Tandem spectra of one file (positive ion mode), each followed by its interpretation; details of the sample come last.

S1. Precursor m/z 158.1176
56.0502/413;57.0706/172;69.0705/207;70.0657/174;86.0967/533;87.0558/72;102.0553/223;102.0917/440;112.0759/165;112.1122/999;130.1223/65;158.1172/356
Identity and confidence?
Likely formula C8H15NO2 ([M+H]+, ion C8H16NO2+). Estimated probability 0.86. Observed at 517 s.
Chance of each structure for C8H15NO2 [M+H]+: 2-(ethenylamino)-4-methylpentanoic acid, C=CNC(CC(C)C)C(=O)O, p=0.13; 2-methyl-4-(2-methylpropyl)-1,3-oxazolidin-5-one, CC(C)CC1NC(C)OC1=O, p=0.04; not listed, p=0.83
Peaks: 56.0502 C3H6N+ loss of C5H10O2; 57.0706 C4H9+ loss of C4H7NO2; 69.0705 C5H9+ loss of C3H7NO2; 70.0657 C4H8N+ loss of C4H8O2; 86.0967 C5H12N+ loss of C3H4O2; 102.0553 C4H8NO2+ loss of C4H8; 102.0917 C5H12NO+ loss of C3H4O; 112.0759 C6H10NO+ loss of C2H6O; 112.1122 C7H14N+ loss of CH2O2; 130.1223 C7H16NO+ loss of CO; 158.1172 C8H16NO2+ (precursor)

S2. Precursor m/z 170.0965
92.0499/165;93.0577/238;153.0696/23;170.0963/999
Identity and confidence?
Ion formula C12H12N+; adduct and structure open. Likely class: Benzene and substituted derivatives. Estimated probability 1.00. Observed at 523 s.
Peaks: 92.0499 C6H6N+ loss of C6H6; 93.0577 C6H7N+•; 153.0696 C12H9+ loss of NH3; 170.0963 C12H12N+ (precursor)

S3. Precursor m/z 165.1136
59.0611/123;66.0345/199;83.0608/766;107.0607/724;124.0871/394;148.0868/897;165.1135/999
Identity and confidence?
Ion formula C8H13N4+; adduct and structure open. Estimated probability 1.00. Observed at 526 s.
Peaks: 59.0611 C2H7N2+ loss of C6H6N2; 66.0345 C4H4N+ loss of C4H9N3; 83.0608 C4H7N2+ loss of C4H6N2; 107.0607 C6H7N2+ loss of C2H6N2; 124.0871 C6H10N3+ loss of C2H3N; 148.0868 C8H10N3+ loss of NH3; 165.1135 C8H13N4+ (precursor)

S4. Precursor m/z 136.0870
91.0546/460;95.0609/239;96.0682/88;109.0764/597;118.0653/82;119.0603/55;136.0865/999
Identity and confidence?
Ion formula C7H10N3+; adduct and structure open. Estimated probability 1.00. Observed at 526 s.
Peaks: 95.0609 C5H7N2+ loss of C2H3N; 109.0764 C6H9N2+ loss of HCN; 119.0603 C7H7N2+ loss of NH3; 136.0865 C7H10N3+ (precursor)

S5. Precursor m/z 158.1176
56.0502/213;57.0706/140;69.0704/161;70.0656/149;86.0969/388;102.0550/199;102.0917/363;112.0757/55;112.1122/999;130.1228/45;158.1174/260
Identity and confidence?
Likely formula C8H15NO2 ([M+H]+, ion C8H16NO2+). Estimated probability 0.86. Observed at 530 s.
Chance of each structure for C8H15NO2 [M+H]+: 2-(ethenylamino)-4-methylpentanoic acid, C=CNC(CC(C)C)C(=O)O, p=0.13; 2-methyl-4-(2-methylpropyl)-1,3-oxazolidin-5-one, CC(C)CC1NC(C)OC1=O, p=0.04; not listed, p=0.83
Peaks: 56.0502 C3H6N+ loss of C5H10O2; 57.0706 C4H9+ loss of C4H7NO2; 69.0704 C5H9+ loss of C3H7NO2; 70.0656 C4H8N+ loss of C4H8O2; 86.0969 C5H12N+ loss of C3H4O2; 102.0550 C4H8NO2+ loss of C4H8; 102.0917 C5H12NO+ loss of C3H4O; 112.0757 C6H10NO+ loss of C2H6O; 112.1122 C7H14N+ loss of CH2O2; 130.1228 C7H16NO+ loss of CO; 158.1174 C8H16NO2+ (precursor)

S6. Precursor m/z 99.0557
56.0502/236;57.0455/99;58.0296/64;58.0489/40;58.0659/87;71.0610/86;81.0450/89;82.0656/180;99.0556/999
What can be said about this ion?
Likely formula C4H6N2O ([M+H]+, ion C4H7N2O+). Estimated probability 0.90. Observed at 531 s.
Peaks: 56.0502 C3H6N+ loss of HNCO; 57.0455 C2H5N2+ loss of C2H2O; 58.0296 C2H4NO+ loss of C2H3N; 71.0610 C3H7N2+ loss of CO; 81.0450 C4H5N2+ loss of H2O; 99.0556 C4H7N2O+ (precursor)

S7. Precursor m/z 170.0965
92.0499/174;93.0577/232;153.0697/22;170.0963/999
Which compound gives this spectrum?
Ion formula C12H12N+; adduct and structure open. Likely class: Benzene and substituted derivatives. Estimated probability 1.00. Observed at 534 s.
Peaks: 92.0499 C6H6N+ loss of C6H6; 93.0577 C6H7N+•; 153.0697 C12H9+ loss of NH3; 170.0963 C12H12N+ (precursor)

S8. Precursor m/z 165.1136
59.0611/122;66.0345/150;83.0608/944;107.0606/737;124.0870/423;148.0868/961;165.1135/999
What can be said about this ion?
Ion formula C8H13N4+; adduct and structure open. Estimated probability 1.00. Observed at 536 s.
Peaks: 59.0611 C2H7N2+ loss of C6H6N2; 66.0345 C4H4N+ loss of C4H9N3; 83.0608 C4H7N2+ loss of C4H6N2; 107.0606 C6H7N2+ loss of C2H6N2; 124.0870 C6H10N3+ loss of C2H3N; 148.0868 C8H10N3+ loss of NH3; 165.1135 C8H13N4+ (precursor)

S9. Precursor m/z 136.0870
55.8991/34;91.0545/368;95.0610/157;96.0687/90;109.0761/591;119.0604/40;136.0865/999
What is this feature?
Ion formula C7H10N3+; adduct and structure open. Estimated probability 1.00. Observed at 537 s.
Peaks: 95.0610 C5H7N2+ loss of C2H3N; 109.0761 C6H9N2+ loss of HCN; 119.0604 C7H7N2+ loss of NH3; 136.0865 C7H10N3+ (precursor)

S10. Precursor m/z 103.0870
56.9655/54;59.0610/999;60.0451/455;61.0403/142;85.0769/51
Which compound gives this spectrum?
Likely formula C4H10N2O ([M+H]+, ion C4H11N2O+). Estimated probability 0.84. Observed at 539 s.
Chance of each structure for C4H10N2O [M+H]+: 2,5-dimethyl-1,3,4-oxadiazolidine, CC1NNC(C)O1, p=0.07; N',N'-dimethylacetohydrazide, CC(=O)NN(C)C, p=0.04; not listed, p=0.89
Peaks: 59.0610 C2H7N2+ loss of C2H4O; 60.0451 C2H6NO+ loss of C2H5N; 85.0769 C4H9N2+ loss of H2O

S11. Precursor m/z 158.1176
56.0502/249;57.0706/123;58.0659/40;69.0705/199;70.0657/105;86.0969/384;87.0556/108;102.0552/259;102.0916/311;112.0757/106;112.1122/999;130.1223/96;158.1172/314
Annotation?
Likely formula C8H15NO2 ([M+H]+, ion C8H16NO2+). Estimated probability 0.86. Observed at 541 s.
Chance of each structure for C8H15NO2 [M+H]+: 2-(ethenylamino)-4-methylpentanoic acid, C=CNC(CC(C)C)C(=O)O, p=0.13; 2-methyl-4-(2-methylpropyl)-1,3-oxazolidin-5-one, CC(C)CC1NC(C)OC1=O, p=0.04; not listed, p=0.83
Peaks: 56.0502 C3H6N+ loss of C5H10O2; 57.0706 C4H9+ loss of C4H7NO2; 58.0659 C3H8N+ loss of C5H8O2; 69.0705 C5H9+ loss of C3H7NO2; 70.0657 C4H8N+ loss of C4H8O2; 86.0969 C5H12N+ loss of C3H4O2; 102.0552 C4H8NO2+ loss of C4H8; 102.0916 C5H12NO+ loss of C3H4O; 112.0757 C6H10NO+ loss of C2H6O; 112.1122 C7H14N+ loss of CH2O2; 130.1223 C7H16NO+ loss of CO; 158.1172 C8H16NO2+ (precursor)

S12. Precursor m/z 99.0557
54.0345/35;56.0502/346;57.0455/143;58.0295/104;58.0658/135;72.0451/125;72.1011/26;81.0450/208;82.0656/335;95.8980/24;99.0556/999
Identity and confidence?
Ion formula C4H7N2O+; adduct and structure open. Estimated probability 1.00. Observed at 542 s.
Peaks: 54.0345 C3H4N+ loss of CH3NO; 56.0502 C3H6N+ loss of HNCO; 57.0455 C2H5N2+ loss of C2H2O; 58.0295 C2H4NO+ loss of C2H3N; 72.0451 C3H6NO+ loss of HCN; 81.0450 C4H5N2+ loss of H2O; 99.0556 C4H7N2O+ (precursor)

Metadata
Mass spectrometer: Q Exactive Plus
Preparation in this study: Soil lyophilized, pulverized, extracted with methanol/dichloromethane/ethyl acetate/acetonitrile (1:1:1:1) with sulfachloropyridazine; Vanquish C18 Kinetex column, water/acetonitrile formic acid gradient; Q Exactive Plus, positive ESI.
Setting: city: Blue Springs
State: MO
Method: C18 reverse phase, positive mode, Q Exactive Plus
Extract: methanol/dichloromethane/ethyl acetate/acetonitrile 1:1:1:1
Material: backyard soil
Dataset: Universtiy of Oklahoma USA soils 2019
MassIVE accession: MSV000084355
